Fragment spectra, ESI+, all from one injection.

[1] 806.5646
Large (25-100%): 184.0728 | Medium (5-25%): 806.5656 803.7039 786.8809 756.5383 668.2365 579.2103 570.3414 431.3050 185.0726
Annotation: Lipid: PC 38:6 (C46H80NO8P, [M+H]+). Retention time: 715 s.
Assigned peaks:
- 184.0728 = C5H15NO4P+
- 806.5656 = C46H81NO8P+ precursor

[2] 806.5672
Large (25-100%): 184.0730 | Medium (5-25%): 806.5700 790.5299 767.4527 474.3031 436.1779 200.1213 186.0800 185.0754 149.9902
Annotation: Level 3: PC 38:6 | C46H80NO8P | [M+H]+. Retention time: 718 s.
Assigned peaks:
- 184.0730 = C5H15NO4P+
- 806.5700 = C46H81NO8P+ precursor

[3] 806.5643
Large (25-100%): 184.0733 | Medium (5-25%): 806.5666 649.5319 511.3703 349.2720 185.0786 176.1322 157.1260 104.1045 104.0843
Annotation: phosphatidylcholine; PC 38:6; C46H80NO8P; [M+H]+. Retention time: 723 s.
Assigned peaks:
- 184.0733 = C5H15NO4P+
- 349.2720 = C22H37O3+
- 649.5319 = C40H74O4P+ (C6H7NO4 lost)
- 806.5666 = C46H81NO8P+ precursor

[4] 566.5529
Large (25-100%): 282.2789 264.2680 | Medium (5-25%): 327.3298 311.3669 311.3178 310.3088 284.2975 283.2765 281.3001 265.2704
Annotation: Head-group and chain ions give ceramide: Cer 18:1;O2/18:0, C36H71NO3, [M+H]+. Retention time: 669 s.
Assigned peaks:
- 264.2680 = C18H34N+
- 282.2789 = C18H36NO+
- 310.3088 = C20H40NO+
- 311.3669 = C22H47+

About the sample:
Sample origin: Mus musculus
Mass spectrometer: maXis
Preparation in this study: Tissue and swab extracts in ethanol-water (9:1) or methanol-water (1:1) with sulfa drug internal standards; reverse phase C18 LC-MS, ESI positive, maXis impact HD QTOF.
Run details: genotype: germ free; extract: methanol-water (1:1); health: healthy; method: extraction methanol-water (1:1); C18 positive ESI; sex: female
Study: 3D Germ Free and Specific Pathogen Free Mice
